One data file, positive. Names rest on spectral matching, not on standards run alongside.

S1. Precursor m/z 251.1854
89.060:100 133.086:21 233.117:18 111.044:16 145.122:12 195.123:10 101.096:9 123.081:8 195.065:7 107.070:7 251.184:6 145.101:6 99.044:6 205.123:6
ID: Level 3: C12H26O5 | [M+H]+ | Tetraethyleneglycol monobutyl ether or isomer | C(C)CCOCCOCCOCCOCCO. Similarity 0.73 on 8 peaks. It comes off at 3.0 min.
Fragment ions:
- 251.184 precursor
- 195.123 C8H19O5+ loss of C4H8
- 145.122 C8H17O2+
- 133.086 C6H13O3+
- 107.070 C4H11O3+
- 101.096 C6H13O+
- 89.060 C4H9O2+

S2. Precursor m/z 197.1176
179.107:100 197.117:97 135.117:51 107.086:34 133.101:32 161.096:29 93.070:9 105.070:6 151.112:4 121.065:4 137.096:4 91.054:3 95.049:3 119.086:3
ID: Loliolide, C11H16O3, [M+H]+, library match (level 2). SMILES CC1(C)CC(O)CC2(C)OC(=O)C=C12. It comes off at 2.7 min.
Fragment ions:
- 197.117 precursor
- 179.107 C11H15O2+ loss of H2O
- 161.096 C11H13O+ loss of 2 H2O
- 151.112 C10H15O+ loss of CH2O2
- 137.096 C9H13O+ loss of C2H4O2
- 135.117 C10H15+ loss of CH2O3
- 133.101 C10H13+ loss of CH2O2 + H2O
- 121.065 C8H9O+ loss of C3H8O2
- 119.086 C9H11+ loss of C2H6O3
- 107.086 C8H11+ loss of C3H6O3
- 105.070 C8H9+ loss of C3H8O3
- 95.049 C6H7O+
- 93.070 C7H9+
- 91.054 C7H7+

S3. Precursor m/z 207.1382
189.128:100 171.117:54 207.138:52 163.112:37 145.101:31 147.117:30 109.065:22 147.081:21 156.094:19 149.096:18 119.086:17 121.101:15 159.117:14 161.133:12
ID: Composition C13H19O2+; not identified further. It comes off at 2.8 min.
Fragment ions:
- 207.138 precursor
- 189.128 C13H17O+ loss of H2O
- 171.117 C13H15+ loss of 2 H2O
- 163.112 C11H15O+ loss of C2H4O
- 161.133 C12H17+ loss of CH2O2
- 159.117 C12H15+ loss of CH4O2
- 156.094 C12H12+•
- 149.096 C10H13O+ loss of C3H6O
- 147.117 C11H15+ loss of C2H4O2
- 147.081 C10H11O+ loss of C3H8O
- 145.101 C11H13+ loss of C2H6O2
- 121.101 C9H13+ loss of C4H6O2
- 119.086 C9H11+ loss of C4H8O2
- 109.065 C7H9O+ loss of C6H10O

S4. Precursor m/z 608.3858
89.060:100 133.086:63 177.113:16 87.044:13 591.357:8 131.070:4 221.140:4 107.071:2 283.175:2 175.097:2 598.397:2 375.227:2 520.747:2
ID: C26H54O14, [M+NH4]+: HO-PEG13-OH or an isomer (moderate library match). OCCOCCOCCOCCOCCOCCOCCOCCOCCOCCOCCOCCOCCO. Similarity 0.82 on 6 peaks. It comes off at 2.7 min.
Fragment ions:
- 177.113 C8H17O4+
- 133.086 C6H13O3+
- 89.060 C4H9O2+
- 87.044 C4H7O2+

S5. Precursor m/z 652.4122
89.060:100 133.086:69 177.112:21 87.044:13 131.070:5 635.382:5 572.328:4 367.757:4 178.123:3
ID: C28H58O15, [M+NH4]+: HO-PEG14-OH or an isomer (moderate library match). OCCOCCOCCOCCOCCOCCOCCOCCOCCOCCOCCOCCOCCOCCO. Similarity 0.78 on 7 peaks. It comes off at 2.7 min.
Fragment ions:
- 178.123 C11H16NO+
- 177.112 C8H17O4+
- 133.086 C6H13O3+
- 131.070 C6H11O3+
- 89.060 C4H9O2+
- 87.044 C4H7O2+

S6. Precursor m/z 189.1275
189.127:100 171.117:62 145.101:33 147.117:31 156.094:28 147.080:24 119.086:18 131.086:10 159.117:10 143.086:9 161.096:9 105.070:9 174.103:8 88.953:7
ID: Composition C13H17O+; not identified further. May be an in-source fragment of S3. It comes off at 2.8 min.
Fragment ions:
- 189.127 precursor
- 174.103 C12H14O+•
- 171.117 C13H15+ loss of H2O
- 161.096 C11H13O+ loss of C2H4
- 159.117 C12H15+ loss of CH2O
- 156.094 C12H12+•
- 147.117 C11H15+ loss of C2H2O
- 147.080 C10H11O+ loss of C3H6
- 145.101 C11H13+ loss of C2H4O
- 143.086 C11H11+ loss of C2H6O
- 131.086 C10H11+ loss of C3H6O
- 119.086 C9H11+ loss of C4H6O
- 105.070 C8H9+ loss of C5H8O

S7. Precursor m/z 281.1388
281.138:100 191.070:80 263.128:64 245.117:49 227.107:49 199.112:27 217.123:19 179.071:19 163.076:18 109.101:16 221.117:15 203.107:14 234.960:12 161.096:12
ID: Ion C15H21O5+, likely [M+H]+ of C15H20O5; structure open. It comes off at 2.9 min.
Fragment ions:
- 281.138 precursor
- 263.128 C15H19O4+ loss of H2O
- 245.117 C15H17O3+ loss of 2 H2O
- 227.107 C15H15O2+ loss of 3 H2O
- 221.117 C13H17O3+ loss of C2H4O2
- 217.123 C14H17O2+ loss of CH2O2 + H2O
- 203.107 C13H15O2+ loss of C2H6O3
- 199.112 C14H15O+ loss of CH6O4
- 191.070 C11H11O3+ loss of C4H10O2
- 179.071 C10H11O3+
- 163.076 C10H11O2+
- 161.096 C11H13O+
- 109.101 C8H13+

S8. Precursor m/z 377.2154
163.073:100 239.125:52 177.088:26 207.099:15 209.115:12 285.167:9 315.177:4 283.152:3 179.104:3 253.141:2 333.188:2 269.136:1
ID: [M+H]+ of C14H28N6O6; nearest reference OCN(COC)c1nc(N(COC)COC)nc(N(COC)COC)n1, or a close isomer. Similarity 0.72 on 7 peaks. It comes off at 3.2 min.
Fragment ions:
- 283.152 C11H19N6O3+ loss of C3H10O3
- 253.141 C9H21N2O6+
- 207.099 C8H11N6O+
- 177.088 C7H9N6+
- 163.073 C6H7N6+

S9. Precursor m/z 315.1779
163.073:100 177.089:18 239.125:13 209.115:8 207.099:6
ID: Composition C12H23N6O4+; not identified further. Another ion of the same compound would help confirm this. It comes off at 3.1 min.
Fragment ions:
- 239.125 C9H15N6O2+ loss of C3H8O2
- 209.115 C8H13N6O+
- 163.073 C6H7N6+

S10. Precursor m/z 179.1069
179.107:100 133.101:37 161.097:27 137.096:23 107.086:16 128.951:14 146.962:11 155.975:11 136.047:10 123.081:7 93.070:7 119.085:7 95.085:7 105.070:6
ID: Composition C11H15O2+; not identified further. Possibly formed in the source. It comes off at 2.8 min.
Fragment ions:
- 179.107 precursor
- 161.097 C11H13O+ loss of H2O
- 137.096 C9H13O+ loss of C2H2O
- 133.101 C10H13+ loss of CH2O2
- 123.081 C8H11O+ loss of C3H4O
- 119.085 C9H11+ loss of C2H4O2
- 107.086 C8H11+ loss of C3H4O2
- 105.070 C8H9+ loss of C3H6O2
- 95.085 C7H11+ loss of C4H4O2
- 93.070 C7H9+ loss of C4H6O2

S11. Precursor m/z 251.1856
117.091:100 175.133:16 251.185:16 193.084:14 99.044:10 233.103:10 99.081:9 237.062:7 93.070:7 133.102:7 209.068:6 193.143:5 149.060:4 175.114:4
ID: Ion C12H27O5+, likely [M+H]+ of C12H26O5; structure open. Class: Organooxygen compounds. It comes off at 2.6 min.
Fragment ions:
- 251.185 precursor
- 193.143 C9H21O4+ loss of C3H6O
- 175.133 C9H19O3+ loss of C3H8O2
- 133.102 C10H13+
- 117.091 C6H13O2+
- 99.081 C6H11O+
- 99.044 C5H7O2+
- 93.070 C7H9+
Ranked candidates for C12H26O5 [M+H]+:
- CC(O)COCC(C)OC(C)COCC(C)O 29%
- Tetrapropylene glycol, CC(O)COC(C)COC(C)COC(C)CO 18%
- CC(O)COC(C)COCC(C)OCC(C)O 17%
- 1-[2-[2-(2-hydroxypropoxy)propoxy]propoxy]propan-2-ol, CC(O)COCC(C)OCC(C)OCC(C)O 9%
- 3-[3-[3-(3-hydroxypropoxy)propoxy]propoxy]propan-1-ol, OCCCOCCCOCCCOCCCO 9%
- not listed 18%

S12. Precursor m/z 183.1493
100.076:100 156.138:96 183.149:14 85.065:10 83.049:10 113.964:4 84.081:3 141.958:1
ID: Composition C10H19N2O+; not identified further. It comes off at 3.0 min.
Fragment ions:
- 183.149 precursor
- 156.138 C9H18NO+ loss of HCN
- 100.076 C5H10NO+ loss of C5H9N
- 85.065 C5H9O+ loss of C5H10N2
- 83.049 C5H7O+

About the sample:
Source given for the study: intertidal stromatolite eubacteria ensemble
MS platform: Q Exactive
Preparation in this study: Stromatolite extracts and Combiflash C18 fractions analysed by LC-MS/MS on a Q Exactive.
Setting: intertidal pool
Study: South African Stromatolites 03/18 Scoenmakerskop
